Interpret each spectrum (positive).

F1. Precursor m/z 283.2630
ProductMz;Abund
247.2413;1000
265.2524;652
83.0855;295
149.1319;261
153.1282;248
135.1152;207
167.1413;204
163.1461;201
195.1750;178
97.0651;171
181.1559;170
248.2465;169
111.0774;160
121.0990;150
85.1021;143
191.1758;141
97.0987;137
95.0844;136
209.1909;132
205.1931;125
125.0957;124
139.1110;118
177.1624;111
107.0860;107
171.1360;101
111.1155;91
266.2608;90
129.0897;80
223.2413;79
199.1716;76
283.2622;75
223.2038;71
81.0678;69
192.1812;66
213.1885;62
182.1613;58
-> Composition C18H35O2+; not identified further. Possibly formed in the source. Confidence 1.00. Observed at 7.0 min.
Peak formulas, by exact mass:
- m/z 283.2622 C18H35O2+ (precursor)
- m/z 265.2524 C18H33O+ loss of H2O
- m/z 247.2413 C18H31+ loss of 2 H2O
- m/z 223.2413 C16H31+ loss of C2H4O2
- m/z 223.2038 C15H27O+ loss of C3H8O
- m/z 205.1931 C15H25+ loss of C3H10O2
- m/z 171.1360 C10H19O2+ loss of C8H16
- m/z 167.1413 C11H19O+ loss of C7H16O
- m/z 149.1319 C11H17+ loss of C7H18O2
- m/z 139.1110 C9H15O+ loss of C9H20O
- m/z 135.1152 C10H15+ loss of C8H20O2
- m/z 129.0897 C7H13O2+ loss of C11H22
- m/z 125.0957 C8H13O+ loss of C10H22O
- m/z 111.1155 C8H15+ loss of C10H20O2
- m/z 97.0651 C6H9O+ loss of C12H26O
- m/z 95.0844 C7H11+ loss of C11H24O2
- m/z 83.0855 C6H11+

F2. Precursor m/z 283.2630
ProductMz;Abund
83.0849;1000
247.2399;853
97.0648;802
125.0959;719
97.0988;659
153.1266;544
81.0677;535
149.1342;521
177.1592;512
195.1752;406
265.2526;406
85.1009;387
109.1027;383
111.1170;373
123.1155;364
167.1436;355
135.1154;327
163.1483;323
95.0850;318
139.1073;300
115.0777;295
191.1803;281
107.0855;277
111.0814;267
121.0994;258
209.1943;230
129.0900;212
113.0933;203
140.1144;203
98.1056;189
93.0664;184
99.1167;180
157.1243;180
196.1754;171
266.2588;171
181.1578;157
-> Composition C18H35O2+; not identified further. Possibly formed in the source. Confidence 1.00. Observed at 7.0 min.
Peak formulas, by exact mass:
- m/z 265.2526 C18H33O+ loss of H2O
- m/z 247.2399 C18H31+ loss of 2 H2O
- m/z 181.1578 C12H21O+ loss of C6H14O
- m/z 153.1266 C10H17O+ loss of C8H18O
- m/z 135.1154 C10H15+ loss of C8H20O2
- m/z 129.0900 C7H13O2+ loss of C11H22
- m/z 125.0959 C8H13O+ loss of C10H22O
- m/z 123.1155 C9H15+ loss of C9H20O2
- m/z 111.1170 C8H15+ loss of C10H20O2
- m/z 107.0855 C8H11+ loss of C10H24O2
- m/z 99.1167 C7H15+ loss of C11H20O2
- m/z 97.0648 C6H9O+ loss of C12H26O
- m/z 95.0850 C7H11+ loss of C11H24O2
- m/z 85.1009 C6H13+ loss of C12H22O2
- m/z 83.0849 C6H11+

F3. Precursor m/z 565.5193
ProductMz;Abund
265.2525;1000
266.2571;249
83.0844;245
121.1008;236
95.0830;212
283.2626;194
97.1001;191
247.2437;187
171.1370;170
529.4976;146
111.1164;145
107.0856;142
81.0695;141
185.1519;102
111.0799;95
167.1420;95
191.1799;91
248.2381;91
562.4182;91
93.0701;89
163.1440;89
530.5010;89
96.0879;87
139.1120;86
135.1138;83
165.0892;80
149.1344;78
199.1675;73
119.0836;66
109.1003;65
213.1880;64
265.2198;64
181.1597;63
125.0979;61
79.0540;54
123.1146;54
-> Composition C36H69O4+; not identified further. Class: Fatty Acyls. Confidence 1.00. Observed at 7.0 min.
Peak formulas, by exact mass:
- m/z 529.4976 C36H65O2+ loss of 2 H2O
- m/z 283.2626 C18H35O2+
- m/z 265.2525 C18H33O+
- m/z 199.1675 C12H23O2+
- m/z 185.1519 C11H21O2+
- m/z 171.1370 C10H19O2+
- m/z 167.1420 C11H19O+
- m/z 165.0892 C10H13O2+
- m/z 121.1008 C9H13+
- m/z 111.1164 C8H15+
- m/z 111.0799 C7H11O+
- m/z 109.1003 C8H13+
- m/z 107.0856 C8H11+
- m/z 97.1001 C7H13+
- m/z 93.0701 C7H9+
- m/z 83.0844 C6H11+
- m/z 81.0695 C6H9+
- m/z 79.0540 C6H7+

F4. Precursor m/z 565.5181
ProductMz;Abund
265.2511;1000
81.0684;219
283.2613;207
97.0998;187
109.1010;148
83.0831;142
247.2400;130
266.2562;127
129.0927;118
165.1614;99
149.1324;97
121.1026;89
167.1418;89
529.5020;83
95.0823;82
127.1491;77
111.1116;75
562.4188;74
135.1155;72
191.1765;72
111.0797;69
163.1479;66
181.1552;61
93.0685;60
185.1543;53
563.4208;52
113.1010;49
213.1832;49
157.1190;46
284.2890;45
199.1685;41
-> Composition C36H69O4+; not identified further. Confidence 1.00. Observed at 7.0 min.
Peak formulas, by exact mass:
- m/z 283.2613 C18H35O2+
- m/z 265.2511 C18H33O+
- m/z 247.2400 C18H31+
- m/z 213.1832 C13H25O2+
- m/z 199.1685 C12H23O2+
- m/z 167.1418 C11H19O+
- m/z 163.1479 C12H19+
- m/z 149.1324 C11H17+
- m/z 135.1155 C10H15+
- m/z 111.0797 C7H11O+
- m/z 109.1010 C8H13+
- m/z 97.0998 C7H13+
- m/z 93.0685 C7H9+
- m/z 81.0684 C6H9+

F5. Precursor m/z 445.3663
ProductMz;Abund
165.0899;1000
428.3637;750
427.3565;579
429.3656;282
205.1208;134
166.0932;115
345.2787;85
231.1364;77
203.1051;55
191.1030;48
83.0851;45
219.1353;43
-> Composition C29H49O3+; not identified further. Confidence 1.00. Observed at 7.5 min.
Peak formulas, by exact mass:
- m/z 428.3637 C29H48O2+•
- m/z 427.3565 C29H47O2+ loss of H2O
- m/z 345.2787 C23H37O2+ loss of C6H12O
- m/z 231.1364 C15H19O2+
- m/z 219.1353 C14H19O2+
- m/z 205.1208 C13H17O2+
- m/z 203.1051 C13H15O2+
- m/z 165.0899 C10H13O2+
- m/z 83.0851 C6H11+

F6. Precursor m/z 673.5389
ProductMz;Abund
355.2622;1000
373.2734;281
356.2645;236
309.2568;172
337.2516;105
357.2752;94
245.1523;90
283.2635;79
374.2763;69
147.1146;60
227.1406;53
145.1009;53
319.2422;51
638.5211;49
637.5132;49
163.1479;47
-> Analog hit: *OC1CCC2(C)C(C1)CC(O)C1C2CC(O)C2(C)C(C(C)CCC(=O)O)CCC12 with * = one 22:1 acyl chain | [M+H]+ | delta -56.0626 | -C4H8. So [M+H]+ of C42H72O6. The formula is firmer than the structure. Observed at 8.2 min.
Peak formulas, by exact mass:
- m/z 637.5132 C42H69O4+ loss of 2 H2O
- m/z 373.2734 C24H37O3+
- m/z 355.2622 C24H35O2+
- m/z 337.2516 C24H33O+
- m/z 319.2422 C24H31+
- m/z 245.1523 C16H21O2+
- m/z 227.1406 C16H19O+
- m/z 145.1009 C11H13+

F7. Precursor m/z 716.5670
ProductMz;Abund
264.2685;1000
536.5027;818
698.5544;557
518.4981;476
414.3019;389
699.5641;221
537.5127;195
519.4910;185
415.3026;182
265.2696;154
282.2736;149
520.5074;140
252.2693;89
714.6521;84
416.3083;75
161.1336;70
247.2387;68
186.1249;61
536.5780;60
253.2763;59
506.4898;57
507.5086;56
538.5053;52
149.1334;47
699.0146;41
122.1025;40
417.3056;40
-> C40H78NO9+; most likely C40H77NO9 as [M+H]+. No structure assigned. Class: Sphingolipids. Confidence 0.95. Observed at 8.5 min.
Peak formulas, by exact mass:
- m/z 698.5544 C40H76NO8+ loss of H2O
- m/z 536.5027 C34H66NO3+ loss of C6H12O6
- m/z 520.5074 C34H66NO2+ loss of C6H12O7
- m/z 519.4910 C38H63+ loss of C2H15NO9
- m/z 507.5086 C34H67O2+
- m/z 506.4898 C33H64NO2+
- m/z 264.2685 C18H34N+

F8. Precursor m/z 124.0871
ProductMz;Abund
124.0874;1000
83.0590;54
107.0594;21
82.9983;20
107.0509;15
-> Composition C6H10N3+; not identified further. Confidence 1.00. Observed at 8.7 min.
Peak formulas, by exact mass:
- m/z 124.0874 C6H10N3+ (precursor)
- m/z 107.0594 C6H7N2+ loss of NH3
- m/z 83.0590 C4H7N2+ loss of C2H3N

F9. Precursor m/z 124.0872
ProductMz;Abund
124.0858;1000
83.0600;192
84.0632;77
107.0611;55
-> Composition C6H10N3+; not identified further. Confidence 1.00. Observed at 9.7 min.
Peak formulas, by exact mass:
- m/z 124.0858 C6H10N3+ (precursor)
- m/z 83.0600 C4H7N2+ loss of C2H3N

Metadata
Organism or sample type: Homo sapiens
Mass spectrometer: maXis
Sample metadata: clinical group: healthy; method: reverse phase C18, ESI positive, maXis II; material: feces; extract: methanol-water (1:1)
Dataset: twin study
Keywords: fecal, NAFLD, twins
